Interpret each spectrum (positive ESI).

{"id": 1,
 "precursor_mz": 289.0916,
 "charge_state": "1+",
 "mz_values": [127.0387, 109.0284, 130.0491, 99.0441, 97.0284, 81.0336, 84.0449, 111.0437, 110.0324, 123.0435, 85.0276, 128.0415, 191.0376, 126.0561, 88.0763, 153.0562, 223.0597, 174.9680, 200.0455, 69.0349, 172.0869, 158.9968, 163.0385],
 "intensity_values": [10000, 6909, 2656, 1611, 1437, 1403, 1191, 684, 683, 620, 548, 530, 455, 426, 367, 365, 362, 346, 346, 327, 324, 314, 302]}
Ion formula C12H17O8+; adduct and structure open. (p = 1.00). Elutes at 0.3 min.
Peaks: 81.0336 C5H5O+ | 85.0276 C4H5O2+ | 97.0284 C5H5O2+ | 99.0441 C5H7O2+ | 109.0284 C6H5O2+ | 111.0437 C6H7O2+ | 127.0387 C6H7O3+

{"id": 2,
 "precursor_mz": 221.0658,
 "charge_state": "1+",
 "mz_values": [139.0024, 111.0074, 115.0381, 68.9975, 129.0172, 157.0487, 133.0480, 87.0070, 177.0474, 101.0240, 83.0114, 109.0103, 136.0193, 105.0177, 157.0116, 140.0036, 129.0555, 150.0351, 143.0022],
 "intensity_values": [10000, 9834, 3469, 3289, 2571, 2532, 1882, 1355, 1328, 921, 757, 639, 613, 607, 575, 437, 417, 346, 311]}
Ion C8H13O7+, likely [M+H]+ of C8H12O7; structure open. (p = 0.98). Elutes at 0.6 min.
Candidates for C8H12O7 [M+H]+, with the chance of each: 2-(2-ethoxy-2-oxoethyl)-2-hydroxybutanedioic acid, CCOC(=O)CC(O)(CC(=O)O)C(=O)O 0.40 | Citronensauredimethylester, COC(=O)CC(O)(CC(=O)OC)C(=O)O 0.04 | 3-ethoxycarbonyl-3-hydroxypentanedioic acid, CCOC(=O)C(O)(CC(=O)O)CC(=O)O 0.03 | other 0.53
Peaks: 68.9975 C3HO2+ | 87.0070 C3H3O3+ | 101.0240 C4H5O3+ | 105.0177 C3H5O4+ | 111.0074 C5H3O3+ | 115.0381 C5H7O3+ | 129.0555 C6H9O3+ (C2H4O4 lost) | 157.0487 C7H9O4+ (CH2O2 + H2O lost)

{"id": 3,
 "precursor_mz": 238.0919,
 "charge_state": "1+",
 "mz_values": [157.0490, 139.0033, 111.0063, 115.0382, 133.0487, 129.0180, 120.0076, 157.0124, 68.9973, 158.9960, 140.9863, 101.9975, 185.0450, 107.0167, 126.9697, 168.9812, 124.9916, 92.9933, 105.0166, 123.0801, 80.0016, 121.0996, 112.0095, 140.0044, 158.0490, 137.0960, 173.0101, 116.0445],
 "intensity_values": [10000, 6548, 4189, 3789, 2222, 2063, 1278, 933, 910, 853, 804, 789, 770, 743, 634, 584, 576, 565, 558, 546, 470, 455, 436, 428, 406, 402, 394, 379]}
Ion C8H16NO7+, likely [M+NH4]+ of C8H12O7; structure open. Likely class: Carboxylic acids and derivatives. (p = 0.96). Elutes at 0.9 min.
Candidates for C8H12O7 [M+NH4]+, with the chance of each: 2-(2-ethoxy-2-oxoethyl)-2-hydroxybutanedioic acid, CCOC(=O)CC(O)(CC(=O)O)C(=O)O 0.24 | 3-ethoxycarbonyl-3-hydroxypentanedioic acid, CCOC(=O)C(O)(CC(=O)O)CC(=O)O 0.06 | other 0.70
Peaks: 68.9973 C3HO2+ | 115.0382 C5H7O3+ | 129.0180 C5H5O4+ | 133.0487 C5H9O4+ | 157.0124 C6H5O5+ (C2H11NO2 lost) | 157.0490 C7H9O4+ (CH7NO3 lost) | 185.0450 C8H9O5+ (2 H2O + NH3 lost)

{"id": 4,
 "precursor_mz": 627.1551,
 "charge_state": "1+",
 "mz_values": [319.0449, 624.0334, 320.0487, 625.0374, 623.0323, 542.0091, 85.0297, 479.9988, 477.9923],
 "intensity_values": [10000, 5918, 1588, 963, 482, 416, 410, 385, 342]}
Ion formula C27H31O17+; adduct and structure open. (p = 1.00). Elutes at 3.6 min.
Peaks: 319.0449 C15H11O8+

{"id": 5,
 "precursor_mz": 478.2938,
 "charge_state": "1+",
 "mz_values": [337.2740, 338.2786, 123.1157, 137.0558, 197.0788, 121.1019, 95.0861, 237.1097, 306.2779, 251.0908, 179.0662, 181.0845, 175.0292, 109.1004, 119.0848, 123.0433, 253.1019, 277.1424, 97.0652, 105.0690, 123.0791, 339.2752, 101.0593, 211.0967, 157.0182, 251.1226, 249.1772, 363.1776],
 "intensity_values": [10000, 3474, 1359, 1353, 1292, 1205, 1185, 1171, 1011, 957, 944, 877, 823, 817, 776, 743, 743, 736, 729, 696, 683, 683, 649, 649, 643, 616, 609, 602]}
Level 3: LPE 18:2 | C23H44NO7P | [M+H]+. Elutes at 6.7 min.
Peaks: 95.0861 C7H11+ | 97.0652 C6H9O+ | 101.0593 C5H9O2+ | 105.0690 C8H9+ | 109.1004 C8H13+ | 119.0848 C9H11+ | 121.1019 C9H13+ | 211.0967 C11H15O4+ | 306.2779 C20H36NO+ | 337.2740 C21H37O3+

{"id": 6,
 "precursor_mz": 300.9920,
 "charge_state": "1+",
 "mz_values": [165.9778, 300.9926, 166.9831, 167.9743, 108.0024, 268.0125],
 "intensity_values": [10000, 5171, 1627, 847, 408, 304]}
Ion C14H9N2S3+, likely [M+H]+ of C14H8N2S3; structure open. (p = 0.96). Elutes at 7.3 min.
Candidates for C14H8N2S3 [M+H]+, with the chance of each: 2-(1,3-benzothiazol-2-ylsulfanyl)-1,3-benzothiazole, c1ccc2sc(Sc3nc4ccccc4s3)nc2c1 0.35 | 1-isothiocyanato-4-(4-isothiocyanatophenyl)sulfanylbenzene, S=C=Nc1ccc(Sc2ccc(N=C=S)cc2)cc1 0.06 | other 0.59
Peaks: 165.9778 C7H4NS2+ | 300.9926 C14H9N2S3+ precursor

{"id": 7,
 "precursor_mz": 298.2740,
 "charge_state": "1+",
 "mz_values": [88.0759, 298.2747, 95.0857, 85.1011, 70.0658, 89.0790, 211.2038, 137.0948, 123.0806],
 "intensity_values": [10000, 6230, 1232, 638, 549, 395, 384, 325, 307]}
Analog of Thr-C14:0 (CCCCCCCCCCCCCC(=O)NC(C(=O)O)C(C)O); mass difference -31.9898, -O2. So [M+H]+ of C18H35NO2. Suggests two oxygens fewer. The link is tentative. Elutes at 8.2 min.
Peaks: 70.0658 C4H8N+ | 85.1011 C6H13+ | 88.0759 C4H10NO+ | 95.0857 C7H11+ | 298.2747 C18H36NO2+ precursor

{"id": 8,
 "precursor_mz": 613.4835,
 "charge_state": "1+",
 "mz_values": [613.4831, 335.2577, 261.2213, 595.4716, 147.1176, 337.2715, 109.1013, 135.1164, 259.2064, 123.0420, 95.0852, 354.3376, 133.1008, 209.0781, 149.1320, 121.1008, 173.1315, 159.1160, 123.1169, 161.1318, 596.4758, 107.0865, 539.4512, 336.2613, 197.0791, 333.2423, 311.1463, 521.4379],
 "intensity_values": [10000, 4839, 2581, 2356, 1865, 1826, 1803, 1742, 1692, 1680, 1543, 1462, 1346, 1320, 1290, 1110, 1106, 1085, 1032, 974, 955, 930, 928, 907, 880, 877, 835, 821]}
Ion C39H65O5+, likely [M+H]+ of C39H64O5; structure open. (p = 0.93). Elutes at 9.5 min.
Peaks: 95.0852 C7H11+ | 107.0865 C8H11+ | 109.1013 C8H13+ | 121.1008 C9H13+ | 123.1169 C9H15+ | 133.1008 C10H13+ | 135.1164 C10H15+ | 147.1176 C11H15+ | 149.1320 C11H17+ | 159.1160 C12H15+ | 161.1318 C12H17+ | 259.2064 C18H27O+ | 261.2213 C18H29O+ | 333.2423 C21H33O3+ | 335.2577 C21H35O3+ | 521.4379 C36H57O2+ (C3H8O3 lost) | 595.4716 C39H63O4+ (H2O lost) | 613.4831 C39H65O5+ precursor

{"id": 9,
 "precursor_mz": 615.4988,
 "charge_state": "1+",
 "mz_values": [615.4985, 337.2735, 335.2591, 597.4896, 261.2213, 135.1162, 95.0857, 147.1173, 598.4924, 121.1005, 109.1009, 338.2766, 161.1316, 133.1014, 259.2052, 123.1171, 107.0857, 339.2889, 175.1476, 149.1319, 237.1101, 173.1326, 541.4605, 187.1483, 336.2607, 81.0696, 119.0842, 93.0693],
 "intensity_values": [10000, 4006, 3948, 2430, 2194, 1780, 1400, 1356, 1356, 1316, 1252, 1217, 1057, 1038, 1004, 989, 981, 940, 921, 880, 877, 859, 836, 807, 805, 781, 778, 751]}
Ion formula C39H67O5+; adduct and structure open. (p = 1.00). Elutes at 9.8 min.
Peaks: 81.0696 C6H9+ | 93.0693 C7H9+ | 95.0857 C7H11+ | 107.0857 C8H11+ | 109.1009 C8H13+ | 121.1005 C9H13+ | 123.1171 C9H15+ | 133.1014 C10H13+ | 135.1162 C10H15+ | 147.1173 C11H15+ | 149.1319 C11H17+ | 161.1316 C12H17+ | 173.1326 C13H17+ | 175.1476 C13H19+ | 187.1483 C14H19+ | 259.2052 C18H27O+ | 261.2213 C18H29O+ | 335.2591 C21H35O3+ | 337.2735 C21H37O3+ | 339.2889 C21H39O3+ | 541.4605 C36H61O3+ (C3H6O2 lost) | 597.4896 C39H65O4+ (H2O lost) | 598.4924 C39H66O4+• | 615.4985 C39H67O5+ precursor

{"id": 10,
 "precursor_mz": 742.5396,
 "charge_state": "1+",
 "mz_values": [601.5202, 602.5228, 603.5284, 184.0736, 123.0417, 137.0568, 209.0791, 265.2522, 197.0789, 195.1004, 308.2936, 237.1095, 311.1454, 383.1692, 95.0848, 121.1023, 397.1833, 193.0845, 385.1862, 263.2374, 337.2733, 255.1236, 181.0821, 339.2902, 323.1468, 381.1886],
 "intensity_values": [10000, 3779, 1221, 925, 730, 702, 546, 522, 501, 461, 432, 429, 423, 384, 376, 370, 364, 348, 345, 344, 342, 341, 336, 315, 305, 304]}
Ion formula C41H77NO8P+; adduct and structure open. (p = 0.99). Elutes at 9.9 min.
Peaks: 184.0736 C5H15NO4P+ | 265.2522 C18H33O+ | 308.2936 C20H38NO+ | 601.5202 C39H69O4+

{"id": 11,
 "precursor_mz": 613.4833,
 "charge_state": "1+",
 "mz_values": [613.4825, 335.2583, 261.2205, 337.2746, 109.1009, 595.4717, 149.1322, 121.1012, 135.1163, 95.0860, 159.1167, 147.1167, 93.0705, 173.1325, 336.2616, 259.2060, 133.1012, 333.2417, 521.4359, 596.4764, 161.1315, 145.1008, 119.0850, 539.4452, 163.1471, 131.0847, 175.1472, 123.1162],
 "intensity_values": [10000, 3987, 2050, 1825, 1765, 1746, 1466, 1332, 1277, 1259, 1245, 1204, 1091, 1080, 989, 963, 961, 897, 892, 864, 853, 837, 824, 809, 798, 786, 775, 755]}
Ion formula C39H65O5+; adduct and structure open. (p = 1.00). Elutes at 10.0 min.
Peaks: 93.0705 C7H9+ | 95.0860 C7H11+ | 109.1009 C8H13+ | 119.0850 C9H11+ | 121.1012 C9H13+ | 123.1162 C9H15+ | 131.0847 C10H11+ | 133.1012 C10H13+ | 135.1163 C10H15+ | 145.1008 C11H13+ | 147.1167 C11H15+ | 149.1322 C11H17+ | 159.1167 C12H15+ | 173.1325 C13H17+ | 175.1472 C13H19+ | 259.2060 C18H27O+ | 261.2205 C18H29O+ | 333.2417 C21H33O3+ | 335.2583 C21H35O3+ | 337.2746 C21H37O3+ | 521.4359 C36H57O2+ (C3H8O3 lost) | 539.4452 C36H59O3+ (C3H6O2 lost) | 595.4717 C39H63O4+ (H2O lost) | 613.4825 C39H65O5+ precursor

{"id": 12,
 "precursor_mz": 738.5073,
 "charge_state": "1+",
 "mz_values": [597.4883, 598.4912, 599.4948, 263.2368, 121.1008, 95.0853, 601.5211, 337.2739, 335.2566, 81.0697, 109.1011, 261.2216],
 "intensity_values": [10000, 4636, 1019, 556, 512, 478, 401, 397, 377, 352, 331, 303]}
[M+H]+ of PE 36:5, C41H72NO8P (rule-based lipid annotation). Only the total of carbons and double bonds is known. Elutes at 10.2 min.
Peaks: 95.0853 C7H11+ | 121.1008 C9H13+ | 263.2368 C18H31O+ | 597.4883 C39H65O4+ | 601.5211 C39H69O4+

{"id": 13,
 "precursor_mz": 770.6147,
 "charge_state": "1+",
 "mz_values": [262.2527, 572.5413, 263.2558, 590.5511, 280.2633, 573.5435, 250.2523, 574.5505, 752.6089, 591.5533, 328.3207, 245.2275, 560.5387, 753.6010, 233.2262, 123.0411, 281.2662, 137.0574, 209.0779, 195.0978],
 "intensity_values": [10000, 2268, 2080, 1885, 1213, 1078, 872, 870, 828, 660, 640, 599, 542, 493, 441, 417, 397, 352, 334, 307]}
Lipid HexCer 38:2;O3 (C44H83NO9, [M+H]+); chains and positions are not fixed. (p = 0.98). Elutes at 10.9 min.
Peaks: 233.2262 C17H29+ | 245.2275 C18H29+ | 250.2523 C17H32N+ | 262.2527 C18H32N+ | 280.2633 C18H34NO+ | 328.3207 C20H42NO2+ | 560.5387 C37H70NO2+ | 572.5413 C38H70NO2+ | 590.5511 C38H72NO3+

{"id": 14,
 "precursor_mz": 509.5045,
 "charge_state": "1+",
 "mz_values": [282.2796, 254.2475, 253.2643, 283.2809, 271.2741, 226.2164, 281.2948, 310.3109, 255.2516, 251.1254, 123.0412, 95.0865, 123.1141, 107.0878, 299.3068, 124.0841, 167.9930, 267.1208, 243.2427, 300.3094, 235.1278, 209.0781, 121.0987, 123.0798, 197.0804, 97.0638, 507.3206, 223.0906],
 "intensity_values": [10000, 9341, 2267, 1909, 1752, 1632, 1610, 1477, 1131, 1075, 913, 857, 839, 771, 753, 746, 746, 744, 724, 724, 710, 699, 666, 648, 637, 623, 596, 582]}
Ion C32H65N2O2+, likely [M+H]+ of C32H64N2O2; structure open. (p = 0.90). Elutes at 11.1 min.
Candidates for C32H64N2O2 [M+H]+, with the chance of each: N-[2-(tetradecanoylamino)ethyl]hexadecanamide, CCCCCCCCCCCCCCCC(=O)NCCNC(=O)CCCCCCCCCCCCC 0.50 | other 0.50
Peaks: 95.0865 C7H11+ | 226.2164 C14H28NO+ | 243.2427 C14H31N2O+ | 253.2643 C16H33N2+ | 254.2475 C16H32NO+ | 271.2741 C16H35N2O+ | 281.2948 C18H37N2+ | 282.2796 C18H36NO+ | 299.3068 C18H39N2O+ | 310.3109 C20H40NO+

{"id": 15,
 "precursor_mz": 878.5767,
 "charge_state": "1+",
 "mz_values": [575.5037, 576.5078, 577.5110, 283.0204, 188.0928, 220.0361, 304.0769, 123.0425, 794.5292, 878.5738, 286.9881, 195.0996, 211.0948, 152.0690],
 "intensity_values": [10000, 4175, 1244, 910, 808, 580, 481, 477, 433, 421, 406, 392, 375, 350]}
Ion formula C45H85NO13P+; adduct and structure open. Likely class: Glycerophospholipids. (p = 1.00). Elutes at 13.2 min.
Peaks: 188.0928 C8H14NO4+ | 220.0361 C7H11NO5P+ | 283.0204 C8H12O9P+ | 575.5037 C37H67O4+ | 878.5738 C45H85NO13P+ precursor

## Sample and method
Source given for the study: food metagenome
MS platform: maXis
Preparation in this study: Ethanol extraction; C18 reversed-phase UHPLC; Bruker maXis Impact QTOF, positive polarity, LC-MS and LC-MS/MS.
Food: Plantain
Setting: Amazon food
Extract: ethanol
Material: food
Method: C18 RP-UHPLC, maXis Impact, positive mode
Data set: UrbanizationGradient Foods
Repository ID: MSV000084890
